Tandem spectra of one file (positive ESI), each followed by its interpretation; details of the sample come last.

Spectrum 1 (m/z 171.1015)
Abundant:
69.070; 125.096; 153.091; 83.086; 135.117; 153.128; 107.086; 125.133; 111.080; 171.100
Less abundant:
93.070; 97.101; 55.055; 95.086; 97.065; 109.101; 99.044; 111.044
C9H15O3+; most likely C9H14O3 as [M+H]+. No structure assigned. (p = 0.94). Observed at 1149 s.
Assigned peaks: 55.055 C4H7+ | 69.070 C5H9+ | 83.086 C6H11+ (loss of C3H4O3) | 93.070 C7H9+ (loss of C2H6O3) | 95.086 C7H11+ (loss of C2H4O3) | 97.065 C6H9O+ (loss of C3H6O2) | 97.101 C7H13+ (loss of C2H2O3) | 99.044 C5H7O2+ (loss of C4H8O) | 107.086 C8H11+ (loss of CH2O2 + H2O) | 109.101 C8H13+ (loss of CH2O3) | 111.044 C6H7O2+ (loss of C3H8O) | 111.080 C7H11O+ (loss of C2H4O2) | 125.096 C8H13O+ (loss of CH2O2) | 153.091 C9H13O2+ (loss of H2O) | 171.100 C9H15O3+ (precursor)
Chance of each structure for C9H14O3 [M+H]+: 4-hydroxybut-2-enyl 2-methylbut-2-enoate, CC=C(C)C(=O)OCC=CCO: 9% | [(Z)-hex-2-enyl] 2-oxopropanoate, CCCC=CCOC(=O)C(C)=O: 4% | none of these: 87%

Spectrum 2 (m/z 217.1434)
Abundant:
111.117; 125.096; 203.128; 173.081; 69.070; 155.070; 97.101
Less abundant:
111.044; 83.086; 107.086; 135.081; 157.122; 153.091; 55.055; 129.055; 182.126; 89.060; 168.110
C11H21O4+; most likely C11H20O4 as [M+H]+. No structure assigned. (p = 0.94). Observed at 1151 s.
Assigned peaks: 55.055 C4H7+ | 69.070 C5H9+ | 83.086 C6H11+ | 89.060 C4H9O2+ | 97.101 C7H13+ | 107.086 C8H11+ | 111.044 C6H7O2+ | 111.117 C8H15+ | 125.096 C8H13O+ (loss of C3H8O3) | 129.055 C6H9O3+ (loss of C5H12O) | 135.081 C9H11O+ (loss of C2H10O3) | 153.091 C9H13O2+ (loss of C2H8O2) | 155.070 C8H11O3+ (loss of C3H10O) | 157.122 C9H17O2+ (loss of C2H4O2) | 173.081 C8H13O4+ (loss of C3H8) | 203.128 C10H19O4+ (loss of CH2)

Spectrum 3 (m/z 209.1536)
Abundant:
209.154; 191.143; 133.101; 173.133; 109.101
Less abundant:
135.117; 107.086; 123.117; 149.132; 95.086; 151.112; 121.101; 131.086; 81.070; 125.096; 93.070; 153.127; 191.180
Ion formula C13H21O2+; adduct and structure open. (p = 1.00). Observed at 1152 s.
Assigned peaks: 81.070 C6H9+ | 93.070 C7H9+ | 95.086 C7H11+ | 107.086 C8H11+ | 109.101 C8H13+ | 123.117 C9H15+ (loss of C4H6O2) | 125.096 C8H13O+ (loss of C5H8O) | 131.086 C10H11+ (loss of C3H10O2) | 133.101 C10H13+ (loss of C3H8O2) | 135.117 C10H15+ (loss of C3H6O2) | 149.132 C11H17+ (loss of C2H4O2) | 151.112 C10H15O+ (loss of C3H6O) | 153.127 C10H17O+ (loss of C3H4O) | 173.133 C13H17+ (loss of 2 H2O) | 191.143 C13H19O+ (loss of H2O) | 209.154 C13H21O2+ (precursor)

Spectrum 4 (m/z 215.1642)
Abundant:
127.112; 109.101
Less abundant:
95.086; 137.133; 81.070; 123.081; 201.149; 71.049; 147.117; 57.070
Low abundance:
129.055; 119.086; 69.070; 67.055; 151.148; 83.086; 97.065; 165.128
C12H23O3+; most likely C12H22O3 as [M+H]+. No structure assigned. (p = 0.95). Observed at 1153 s.
Assigned peaks: 57.070 C4H9+ | 67.055 C5H7+ | 69.070 C5H9+ | 71.049 C4H7O+ | 81.070 C6H9+ | 83.086 C6H11+ | 95.086 C7H11+ | 97.065 C6H9O+ | 109.101 C8H13+ | 119.086 C9H11+ (loss of C3H12O3) | 127.112 C8H15O+ (loss of C4H8O2) | 129.055 C6H9O3+ (loss of C6H14) | 137.133 C10H17+ (loss of C2H6O3) | 147.117 C11H15+ (loss of CH8O3) | 151.148 C11H19+ (loss of CH2O2 + H2O) | 165.128 C11H17O+ (loss of CH6O2) | 201.149 C11H21O3+ (loss of CH2)

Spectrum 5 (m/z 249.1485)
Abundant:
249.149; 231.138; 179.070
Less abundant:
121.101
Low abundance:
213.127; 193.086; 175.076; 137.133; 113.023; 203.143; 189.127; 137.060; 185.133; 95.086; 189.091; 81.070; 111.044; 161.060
C15H21O3+; most likely C15H20O3 as [M+H]+. No structure assigned. (p = 0.77). Observed at 1154 s.
Assigned peaks: 113.023 C5H5O3+ | 137.133 C10H17+ | 175.076 C11H11O2+ (loss of C4H10O) | 179.070 C10H11O3+ (loss of C5H10) | 193.086 C11H13O3+ (loss of C4H8) | 203.143 C14H19O+ (loss of CH2O2) | 213.127 C15H17O+ (loss of 2 H2O) | 231.138 C15H19O2+ (loss of H2O) | 249.149 C15H21O3+ (precursor)

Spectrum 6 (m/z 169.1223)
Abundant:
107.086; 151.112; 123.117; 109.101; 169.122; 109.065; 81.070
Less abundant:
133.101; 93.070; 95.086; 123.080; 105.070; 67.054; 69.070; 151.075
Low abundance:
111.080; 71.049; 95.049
Ion formula C10H17O2+; adduct and structure open. (p = 1.00). Observed at 1156 s.
Assigned peaks: 67.054 C5H7+ | 69.070 C5H9+ | 71.049 C4H7O+ (loss of C6H10O) | 81.070 C6H9+ (loss of C4H8O2) | 93.070 C7H9+ (loss of C3H8O2) | 95.049 C6H7O+ (loss of C4H10O) | 95.086 C7H11+ (loss of C3H6O2) | 105.070 C8H9+ (loss of C2H8O2) | 107.086 C8H11+ (loss of C2H6O2) | 109.065 C7H9O+ (loss of C3H8O) | 109.101 C8H13+ (loss of C2H4O2) | 111.080 C7H11O+ (loss of C3H6O) | 123.080 C8H11O+ (loss of C2H6O) | 123.117 C9H15+ (loss of CH2O2) | 133.101 C10H13+ (loss of 2 H2O) | 151.112 C10H15O+ (loss of H2O) | 169.122 C10H17O2+ (precursor)

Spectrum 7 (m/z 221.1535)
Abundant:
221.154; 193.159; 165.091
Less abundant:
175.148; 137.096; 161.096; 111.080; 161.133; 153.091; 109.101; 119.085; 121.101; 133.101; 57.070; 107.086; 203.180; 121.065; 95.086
Ion formula C14H21O2+; adduct and structure open. (p = 1.00). Observed at 1158 s.
Assigned peaks: 57.070 C4H9+ | 95.086 C7H11+ | 107.086 C8H11+ | 109.101 C8H13+ | 111.080 C7H11O+ | 119.085 C9H11+ | 121.065 C8H9O+ | 133.101 C10H13+ (loss of C4H8O2) | 137.096 C9H13O+ (loss of C5H8O) | 153.091 C9H13O2+ (loss of C5H8) | 161.096 C11H13O+ (loss of C3H8O) | 161.133 C12H17+ (loss of C2H4O2) | 165.091 C10H13O2+ (loss of C4H8) | 175.148 C13H19+ (loss of CH2O2) | 193.159 C13H21O+ (loss of CO) | 221.154 C14H21O2+ (precursor)

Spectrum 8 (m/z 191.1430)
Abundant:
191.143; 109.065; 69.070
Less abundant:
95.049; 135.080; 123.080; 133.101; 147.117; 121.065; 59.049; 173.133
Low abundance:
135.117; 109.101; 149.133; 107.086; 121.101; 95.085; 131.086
Ion formula C13H19O+; adduct and structure open. (p = 1.00). Observed at 1160 s.
Assigned peaks: 59.049 C3H7O+ | 69.070 C5H9+ | 95.049 C6H7O+ (loss of C7H12) | 95.085 C7H11+ (loss of C6H8O) | 107.086 C8H11+ (loss of C5H8O) | 109.065 C7H9O+ (loss of C6H10) | 109.101 C8H13+ (loss of C5H6O) | 121.065 C8H9O+ (loss of C5H10) | 123.080 C8H11O+ (loss of C5H8) | 131.086 C10H11+ (loss of C3H8O) | 133.101 C10H13+ (loss of C3H6O) | 135.080 C9H11O+ (loss of C4H8) | 135.117 C10H15+ (loss of C3H4O) | 147.117 C11H15+ (loss of C2H4O) | 149.133 C11H17+ (loss of C2H2O) | 173.133 C13H17+ (loss of H2O) | 191.143 C13H19O+ (precursor)

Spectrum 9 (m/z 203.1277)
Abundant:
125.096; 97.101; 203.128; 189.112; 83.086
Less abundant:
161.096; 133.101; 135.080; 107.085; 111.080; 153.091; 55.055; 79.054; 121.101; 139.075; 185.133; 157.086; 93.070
Ion formula C10H19O4+; adduct and structure open. (p = 1.00). Observed at 1163 s.
Assigned peaks: 55.055 C4H7+ | 79.054 C6H7+ | 83.086 C6H11+ | 93.070 C7H9+ | 97.101 C7H13+ | 107.085 C8H11+ (loss of C2H8O4) | 111.080 C7H11O+ (loss of C3H8O3) | 125.096 C8H13O+ (loss of C2H6O3) | 135.080 C9H11O+ (loss of CH8O3) | 139.075 C8H11O2+ (loss of C2H8O2) | 153.091 C9H13O2+ (loss of CH6O2) | 157.086 C8H13O3+ (loss of C2H6O) | 189.112 C9H17O4+ (loss of CH2) | 203.128 C10H19O4+ (precursor)

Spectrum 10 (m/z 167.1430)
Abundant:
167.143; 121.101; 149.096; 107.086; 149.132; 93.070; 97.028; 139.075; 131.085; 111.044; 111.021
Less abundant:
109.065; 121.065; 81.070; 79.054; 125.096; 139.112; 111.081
Ion formula C11H19O+; adduct and structure open. (p = 1.00). Observed at 1163 s.
Assigned peaks: 79.054 C6H7+ (loss of C5H12O) | 81.070 C6H9+ (loss of C5H10O) | 93.070 C7H9+ (loss of C4H10O) | 107.086 C8H11+ (loss of C3H8O) | 109.065 C7H9O+ (loss of C4H10) | 111.081 C7H11O+ (loss of C4H8) | 125.096 C8H13O+ (loss of C3H6) | 139.112 C9H15O+ (loss of C2H4) | 149.132 C11H17+ (loss of H2O) | 167.143 C11H19O+ (precursor)

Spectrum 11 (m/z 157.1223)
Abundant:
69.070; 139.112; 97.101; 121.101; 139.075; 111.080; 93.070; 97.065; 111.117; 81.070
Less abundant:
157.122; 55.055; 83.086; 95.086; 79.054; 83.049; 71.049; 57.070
C9H17O2+; most likely C9H16O2 as [M+H]+. No structure assigned. (p = 0.93). Observed at 1166 s.
Assigned peaks: 55.055 C4H7+ | 57.070 C4H9+ | 69.070 C5H9+ (loss of C4H8O2) | 71.049 C4H7O+ (loss of C5H10O) | 79.054 C6H7+ (loss of C3H10O2) | 81.070 C6H9+ (loss of C3H8O2) | 83.049 C5H7O+ (loss of C4H10O) | 83.086 C6H11+ (loss of C3H6O2) | 93.070 C7H9+ (loss of C2H8O2) | 95.086 C7H11+ (loss of C2H6O2) | 97.065 C6H9O+ (loss of C3H8O) | 97.101 C7H13+ (loss of C2H4O2) | 111.080 C7H11O+ (loss of C2H6O) | 111.117 C8H15+ (loss of CH2O2) | 139.112 C9H15O+ (loss of H2O) | 157.122 C9H17O2+ (precursor)
Chance of each structure for C9H16O2 [M+H]+: Delta-nonalactone, CCCCC1CCCC(=O)O1: 10% | Allyl hexanoate, C=CCOC(=O)CCCCC: 8% | Hept-trans-2-en-1-yl acetate, CCCCC=CCOC(C)=O: 6% | 8-ethyloxocan-2-one, CCC1CCCCCC(=O)O1: 6% | -Nonanolactone, CCCCCC1CCC(=O)O1: 5% | none of these: 65%

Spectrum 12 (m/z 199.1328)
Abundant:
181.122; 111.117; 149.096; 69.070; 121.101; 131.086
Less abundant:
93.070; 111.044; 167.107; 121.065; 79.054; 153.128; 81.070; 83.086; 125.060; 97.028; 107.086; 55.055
Ion formula C11H19O3+; adduct and structure open. (p = 1.00). Observed at 1167 s.
Assigned peaks: 55.055 C4H7+ | 69.070 C5H9+ | 79.054 C6H7+ | 81.070 C6H9+ | 83.086 C6H11+ | 93.070 C7H9+ | 97.028 C5H5O2+ | 107.086 C8H11+ (loss of C3H8O3) | 111.044 C6H7O2+ (loss of C5H12O) | 111.117 C8H15+ (loss of C3H4O3) | 121.065 C8H9O+ (loss of C3H10O2) | 125.060 C7H9O2+ (loss of C4H10O) | 131.086 C10H11+ (loss of CH8O3) | 149.096 C10H13O+ (loss of CH6O2) | 153.128 C10H17O+ (loss of CH2O2) | 167.107 C10H15O2+ (loss of CH4O) | 181.122 C11H17O2+ (loss of H2O)

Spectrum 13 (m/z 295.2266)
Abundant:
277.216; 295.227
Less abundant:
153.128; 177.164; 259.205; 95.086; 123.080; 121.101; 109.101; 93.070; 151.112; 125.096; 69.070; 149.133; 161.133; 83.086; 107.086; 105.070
Ion formula C18H31O3+; adduct and structure open. (p = 1.00). Observed at 1167 s.
Assigned peaks: 69.070 C5H9+ | 83.086 C6H11+ | 93.070 C7H9+ | 95.086 C7H11+ | 105.070 C8H9+ | 107.086 C8H11+ | 109.101 C8H13+ | 123.080 C8H11O+ | 125.096 C8H13O+ | 149.133 C11H17+ | 151.112 C10H15O+ | 153.128 C10H17O+ | 161.133 C12H17+ | 177.164 C13H21+ | 259.205 C18H27O+ (loss of 2 H2O) | 277.216 C18H29O2+ (loss of H2O) | 295.227 C18H31O3+ (precursor)

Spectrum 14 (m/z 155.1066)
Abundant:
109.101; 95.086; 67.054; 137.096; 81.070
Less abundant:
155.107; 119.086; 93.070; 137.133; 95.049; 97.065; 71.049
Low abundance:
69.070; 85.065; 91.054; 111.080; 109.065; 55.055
Ion formula C9H15O2+; adduct and structure open. (p = 1.00). Observed at 1169 s.
Assigned peaks: 55.055 C4H7+ | 67.054 C5H7+ (loss of C4H8O2) | 69.070 C5H9+ (loss of C4H6O2) | 71.049 C4H7O+ (loss of C5H8O) | 81.070 C6H9+ (loss of C3H6O2) | 85.065 C5H9O+ (loss of C4H6O) | 91.054 C7H7+ (loss of C2H8O2) | 93.070 C7H9+ (loss of C2H6O2) | 95.049 C6H7O+ (loss of C3H8O) | 95.086 C7H11+ (loss of C2H4O2) | 97.065 C6H9O+ (loss of C3H6O) | 109.065 C7H9O+ (loss of C2H6O) | 109.101 C8H13+ (loss of CH2O2) | 111.080 C7H11O+ (loss of C2H4O) | 119.086 C9H11+ (loss of 2 H2O) | 137.096 C9H13O+ (loss of H2O) | 155.107 C9H15O2+ (precursor)

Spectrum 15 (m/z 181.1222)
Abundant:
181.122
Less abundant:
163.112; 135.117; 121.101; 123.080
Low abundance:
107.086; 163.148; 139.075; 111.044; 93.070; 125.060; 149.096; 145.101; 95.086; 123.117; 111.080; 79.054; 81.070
C11H16O2, [M+H]+: Dihydroactinidiolide or an isomer (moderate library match). CC1(C)CCCC2(C)OC(=O)C=C12 Possibly an in-source product of scan 12. Observed at 1170 s.
Assigned peaks: 79.054 C6H7+ | 81.070 C6H9+ | 93.070 C7H9+ (loss of C4H8O2) | 95.086 C7H11+ (loss of C4H6O2) | 107.086 C8H11+ (loss of C3H6O2) | 111.044 C6H7O2+ (loss of C5H10) | 123.080 C8H11O+ (loss of C3H6O) | 125.060 C7H9O2+ (loss of C4H8) | 135.117 C10H15+ (loss of CH2O2) | 139.075 C8H11O2+ (loss of C3H6) | 145.101 C11H13+ (loss of 2 H2O) | 163.112 C11H15O+ (loss of H2O) | 181.122 C11H17O2+ (precursor)

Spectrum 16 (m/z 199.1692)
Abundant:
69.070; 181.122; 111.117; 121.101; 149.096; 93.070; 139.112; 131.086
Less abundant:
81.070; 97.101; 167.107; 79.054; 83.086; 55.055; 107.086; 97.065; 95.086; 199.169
Ion formula C12H23O2+; adduct and structure open. (p = 1.00). Observed at 1170 s.
Assigned peaks: 55.055 C4H7+ | 69.070 C5H9+ | 79.054 C6H7+ | 81.070 C6H9+ | 83.086 C6H11+ | 93.070 C7H9+ | 95.086 C7H11+ | 97.065 C6H9O+ | 97.101 C7H13+ | 107.086 C8H11+ (loss of C4H12O2) | 111.117 C8H15+ (loss of C4H8O2) | 139.112 C9H15O+ (loss of C3H8O) | 199.169 C12H23O2+ (precursor)
Chance of each structure for C12H22O2 [M+H]+: 5-Dodecanolide, CCCCCCCC1CCCC(=O)O1: 10% | 7-Hexyloxepan-2-one, CCCCCCC1CCCCC(=O)O1: 7% | 5,5-dibutyloxolan-2-one, CCCCC1(CCCC)CCC(=O)O1: 5% | none of these: 78%

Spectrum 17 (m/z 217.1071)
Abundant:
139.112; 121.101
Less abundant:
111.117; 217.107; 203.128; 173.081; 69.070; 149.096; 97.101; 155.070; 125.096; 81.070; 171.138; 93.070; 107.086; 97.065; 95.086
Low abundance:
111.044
Tentative composition C10H17O5+. (p = 0.72). Observed at 1171 s.
Assigned peaks: 69.070 C5H9+ | 81.070 C6H9+ | 93.070 C7H9+ | 95.086 C7H11+ | 97.065 C6H9O+ | 97.101 C7H13+ | 107.086 C8H11+ | 111.044 C6H7O2+ | 111.117 C8H15+ | 125.096 C8H13O+ (loss of C2H4O4) | 139.112 C9H15O+ (loss of CH2O4) | 155.070 C8H11O3+ (loss of C2H6O2) | 173.081 C8H13O4+ (loss of C2H4O) | 217.107 C10H17O5+ (precursor)

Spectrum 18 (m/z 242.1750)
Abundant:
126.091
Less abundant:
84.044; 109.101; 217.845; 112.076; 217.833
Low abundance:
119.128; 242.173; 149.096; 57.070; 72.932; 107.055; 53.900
Ion formula C13H24NO3+; adduct and structure open. (p = 0.99). Observed at 1171 s.
Assigned peaks: 84.044 C4H6NO+ | 109.101 C8H13+ | 112.076 C6H10NO+ | 126.091 C7H12NO+ | 149.096 C10H13O+ (loss of C3H11NO2) | 242.173 C13H24NO3+ (precursor)

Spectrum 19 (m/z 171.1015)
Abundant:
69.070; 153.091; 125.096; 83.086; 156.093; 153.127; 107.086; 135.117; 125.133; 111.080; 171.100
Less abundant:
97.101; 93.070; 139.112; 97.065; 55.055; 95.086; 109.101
C9H15O3+; most likely C9H14O3 as [M+H]+. No structure assigned. (p = 0.93). Observed at 1172 s.
Assigned peaks: 55.055 C4H7+ | 69.070 C5H9+ | 83.086 C6H11+ (loss of C3H4O3) | 93.070 C7H9+ (loss of C2H6O3) | 95.086 C7H11+ (loss of C2H4O3) | 97.065 C6H9O+ (loss of C3H6O2) | 97.101 C7H13+ (loss of C2H2O3) | 107.086 C8H11+ (loss of CH2O2 + H2O) | 109.101 C8H13+ (loss of CH2O3) | 111.080 C7H11O+ (loss of C2H4O2) | 125.096 C8H13O+ (loss of CH2O2) | 153.091 C9H13O2+ (loss of H2O) | 171.100 C9H15O3+ (precursor)
Chance of each structure for C9H14O3 [M+H]+: 4-hydroxybut-2-enyl 2-methylbut-2-enoate, CC=C(C)C(=O)OCC=CCO: 9% | [(Z)-hex-2-enyl] 2-oxopropanoate, CCCC=CCOC(=O)C(C)=O: 4% | none of these: 87%

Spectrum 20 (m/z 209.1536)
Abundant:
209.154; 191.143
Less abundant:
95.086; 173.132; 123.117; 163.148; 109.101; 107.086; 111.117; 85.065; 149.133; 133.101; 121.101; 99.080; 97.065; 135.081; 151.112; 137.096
Ion formula C13H21O2+; adduct and structure open. (p = 1.00). Observed at 1173 s.
Assigned peaks: 85.065 C5H9O+ | 95.086 C7H11+ | 97.065 C6H9O+ | 99.080 C6H11O+ | 107.086 C8H11+ | 109.101 C8H13+ | 111.117 C8H15+ (loss of C5H6O2) | 123.117 C9H15+ (loss of C4H6O2) | 133.101 C10H13+ (loss of C3H8O2) | 135.081 C9H11O+ (loss of C4H10O) | 137.096 C9H13O+ (loss of C4H8O) | 149.133 C11H17+ (loss of C2H4O2) | 151.112 C10H15O+ (loss of C3H6O) | 163.148 C12H19+ (loss of CH2O2) | 173.132 C13H17+ (loss of 2 H2O) | 191.143 C13H19O+ (loss of H2O) | 209.154 C13H21O2+ (precursor)

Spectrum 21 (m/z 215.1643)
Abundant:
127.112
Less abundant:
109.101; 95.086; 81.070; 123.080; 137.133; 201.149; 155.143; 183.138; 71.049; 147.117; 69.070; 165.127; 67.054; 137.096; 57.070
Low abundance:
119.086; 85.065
C12H23O3+; most likely C12H22O3 as [M+H]+. No structure assigned. (p = 0.94). Observed at 1174 s.
Assigned peaks: 57.070 C4H9+ | 67.054 C5H7+ | 69.070 C5H9+ | 71.049 C4H7O+ | 81.070 C6H9+ | 85.065 C5H9O+ | 95.086 C7H11+ | 109.101 C8H13+ | 119.086 C9H11+ (loss of C3H12O3) | 127.112 C8H15O+ (loss of C4H8O2) | 137.096 C9H13O+ (loss of C3H10O2) | 137.133 C10H17+ (loss of C2H6O3) | 147.117 C11H15+ (loss of CH8O3) | 155.143 C10H19O+ (loss of C2H4O2) | 165.127 C11H17O+ (loss of CH6O2) | 183.138 C11H19O2+ (loss of CH4O) | 201.149 C11H21O3+ (loss of CH2)

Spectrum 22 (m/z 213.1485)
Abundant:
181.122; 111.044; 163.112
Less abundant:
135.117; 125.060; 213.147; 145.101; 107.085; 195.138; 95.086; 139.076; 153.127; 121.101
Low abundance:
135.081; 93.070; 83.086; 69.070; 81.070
C12H21O3+; most likely C12H20O3 as [M+H]+. No structure assigned. (p = 0.94). Observed at 1174 s.
Assigned peaks: 69.070 C5H9+ | 81.070 C6H9+ | 83.086 C6H11+ | 93.070 C7H9+ | 95.086 C7H11+ | 107.085 C8H11+ | 111.044 C6H7O2+ | 125.060 C7H9O2+ (loss of C5H12O) | 135.081 C9H11O+ (loss of C3H10O2) | 135.117 C10H15+ (loss of C2H6O3) | 139.076 C8H11O2+ (loss of C4H10O) | 145.101 C11H13+ (loss of CH8O3) | 153.127 C10H17O+ (loss of C2H4O2) | 163.112 C11H15O+ (loss of CH6O2) | 181.122 C11H17O2+ (loss of CH4O) | 195.138 C12H19O2+ (loss of H2O) | 213.147 C12H21O3+ (precursor)

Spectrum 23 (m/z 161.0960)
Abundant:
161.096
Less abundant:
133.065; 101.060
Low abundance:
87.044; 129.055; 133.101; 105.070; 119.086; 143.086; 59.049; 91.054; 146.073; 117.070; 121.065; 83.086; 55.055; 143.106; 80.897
Ion formula C11H13O+; adduct and structure open. (p = 0.94). Observed at 1175 s.
Assigned peaks: 55.055 C4H7+ | 59.049 C3H7O+ | 91.054 C7H7+ (loss of C4H6O) | 105.070 C8H9+ (loss of C3H4O) | 117.070 C9H9+ (loss of C2H4O) | 119.086 C9H11+ (loss of C2H2O) | 121.065 C8H9O+ (loss of C3H4) | 133.065 C9H9O+ (loss of C2H4) | 133.101 C10H13+ (loss of CO) | 143.086 C11H11+ (loss of H2O) | 146.073 C10H10O+• | 161.096 C11H13O+ (precursor)

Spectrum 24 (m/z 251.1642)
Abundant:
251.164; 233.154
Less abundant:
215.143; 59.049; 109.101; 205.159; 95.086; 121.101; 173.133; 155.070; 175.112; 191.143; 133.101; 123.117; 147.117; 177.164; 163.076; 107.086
C15H23O3+; most likely C15H22O3 as [M+H]+. No structure assigned. (p = 0.93). Observed at 1176 s.
Assigned peaks: 59.049 C3H7O+ | 95.086 C7H11+ | 107.086 C8H11+ | 109.101 C8H13+ | 123.117 C9H15+ | 133.101 C10H13+ | 147.117 C11H15+ | 155.070 C8H11O3+ (loss of C7H12) | 163.076 C10H11O2+ (loss of C5H12O) | 173.133 C13H17+ (loss of C2H6O3) | 175.112 C12H15O+ (loss of C3H8O2) | 177.164 C13H21+ (loss of C2H2O3) | 191.143 C13H19O+ (loss of C2H4O2) | 205.159 C14H21O+ (loss of CH2O2) | 215.143 C15H19O+ (loss of 2 H2O) | 233.154 C15H21O2+ (loss of H2O) | 251.164 C15H23O3+ (precursor)

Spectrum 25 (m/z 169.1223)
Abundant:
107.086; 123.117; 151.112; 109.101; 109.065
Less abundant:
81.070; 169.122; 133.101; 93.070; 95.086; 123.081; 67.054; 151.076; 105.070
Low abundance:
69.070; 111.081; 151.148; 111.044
Ion formula C10H17O2+; adduct and structure open. (p = 1.00). Observed at 1177 s.
Assigned peaks: 67.054 C5H7+ | 69.070 C5H9+ | 81.070 C6H9+ (loss of C4H8O2) | 93.070 C7H9+ (loss of C3H8O2) | 95.086 C7H11+ (loss of C3H6O2) | 105.070 C8H9+ (loss of C2H8O2) | 107.086 C8H11+ (loss of C2H6O2) | 109.065 C7H9O+ (loss of C3H8O) | 109.101 C8H13+ (loss of C2H4O2) | 111.044 C6H7O2+ (loss of C4H10) | 111.081 C7H11O+ (loss of C3H6O) | 123.081 C8H11O+ (loss of C2H6O) | 123.117 C9H15+ (loss of CH2O2) | 133.101 C10H13+ (loss of 2 H2O) | 151.112 C10H15O+ (loss of H2O) | 169.122 C10H17O2+ (precursor)

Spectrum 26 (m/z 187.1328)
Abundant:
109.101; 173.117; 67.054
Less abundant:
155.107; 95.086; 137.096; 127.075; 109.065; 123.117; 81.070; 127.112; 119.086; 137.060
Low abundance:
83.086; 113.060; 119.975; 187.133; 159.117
Ion formula C10H19O3+; adduct and structure open. (p = 1.00). Observed at 1178 s.
Assigned peaks: 67.054 C5H7+ | 81.070 C6H9+ | 83.086 C6H11+ | 95.086 C7H11+ (loss of C3H8O3) | 109.065 C7H9O+ (loss of C3H10O2) | 109.101 C8H13+ (loss of C2H6O3) | 113.060 C6H9O2+ (loss of C4H10O) | 119.086 C9H11+ (loss of CH8O3) | 123.117 C9H15+ (loss of CH2O2 + H2O) | 127.075 C7H11O2+ (loss of C3H8O) | 127.112 C8H15O+ (loss of C2H4O2) | 137.096 C9H13O+ (loss of CH6O2) | 155.107 C9H15O2+ (loss of CH4O) | 173.117 C9H17O3+ (loss of CH2) | 187.133 C10H19O3+ (precursor)

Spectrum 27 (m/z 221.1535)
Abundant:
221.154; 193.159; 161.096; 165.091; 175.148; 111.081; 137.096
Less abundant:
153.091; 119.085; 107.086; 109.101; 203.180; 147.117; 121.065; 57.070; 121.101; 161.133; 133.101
Ion formula C14H21O2+; adduct and structure open. (p = 1.00). Observed at 1180 s.
Assigned peaks: 57.070 C4H9+ | 107.086 C8H11+ | 109.101 C8H13+ | 111.081 C7H11O+ | 119.085 C9H11+ | 121.065 C8H9O+ | 133.101 C10H13+ (loss of C4H8O2) | 137.096 C9H13O+ (loss of C5H8O) | 147.117 C11H15+ (loss of C3H6O2) | 153.091 C9H13O2+ (loss of C5H8) | 161.096 C11H13O+ (loss of C3H8O) | 161.133 C12H17+ (loss of C2H4O2) | 165.091 C10H13O2+ (loss of C4H8) | 175.148 C13H19+ (loss of CH2O2) | 193.159 C13H21O+ (loss of CO) | 221.154 C14H21O2+ (precursor)

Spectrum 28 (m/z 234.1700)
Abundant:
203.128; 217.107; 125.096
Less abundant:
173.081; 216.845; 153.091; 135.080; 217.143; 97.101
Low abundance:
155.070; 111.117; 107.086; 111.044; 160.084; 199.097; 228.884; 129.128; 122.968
C11H24NO4+; most likely C11H20O4 as [M+NH4]+. No structure assigned. (p = 0.97). Observed at 1183 s.
Assigned peaks: 97.101 C7H13+ | 107.086 C8H11+ | 111.044 C6H7O2+ | 111.117 C8H15+ | 125.096 C8H13O+ | 129.128 C8H17O+ | 135.080 C9H11O+ (loss of C2H13NO3) | 153.091 C9H13O2+ (loss of C2H11NO2) | 203.128 C10H19O4+ (loss of CH5N) | 217.143 C11H21O4+ (loss of NH3)
Chance of each structure for C11H20O4 [M+NH4]+: Dimethyl azelate, COC(=O)CCCCCCCC(=O)OC: 6% | dimethyl 2-hexylpropanedioate, CCCCCCC(C(=O)OC)C(=O)OC: 5% | dimethyl 2-(4-methylpentyl)propanedioate, COC(=O)C(CCCC(C)C)C(=O)OC: 4% | 10-Methoxy-10-oxodecanoic acid, COC(=O)CCCCCCCCC(=O)O: 3% | none of these: 82%

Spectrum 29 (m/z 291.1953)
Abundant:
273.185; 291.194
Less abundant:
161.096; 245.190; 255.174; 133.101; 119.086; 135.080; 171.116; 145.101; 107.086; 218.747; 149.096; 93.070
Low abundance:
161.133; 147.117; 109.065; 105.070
Ion formula C18H27O3+; adduct and structure open. (p = 1.00). Observed at 1185 s.
Assigned peaks: 93.070 C7H9+ | 105.070 C8H9+ | 107.086 C8H11+ | 109.065 C7H9O+ | 119.086 C9H11+ | 133.101 C10H13+ | 135.080 C9H11O+ | 145.101 C11H13+ | 147.117 C11H15+ | 149.096 C10H13O+ | 161.096 C11H13O+ | 161.133 C12H17+ | 171.116 C13H15+ | 245.190 C17H25O+ (loss of CH2O2) | 255.174 C18H23O+ (loss of 2 H2O) | 273.185 C18H25O2+ (loss of H2O) | 291.194 C18H27O3+ (precursor)

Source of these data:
Listed for the study as a whole: Synechococcus, environmental samples
Instrument: Q Exactive HF
Study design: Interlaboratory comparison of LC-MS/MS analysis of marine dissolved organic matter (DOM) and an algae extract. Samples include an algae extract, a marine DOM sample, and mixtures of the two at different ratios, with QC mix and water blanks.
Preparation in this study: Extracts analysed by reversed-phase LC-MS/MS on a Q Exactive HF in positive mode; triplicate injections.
Method: positive mode LC-MS/MS, Q Exactive HF
Material: algae extract
Data set: DOM Interlab-LCMS 2021 - Lab24
Tags: InterLab Study, DOM
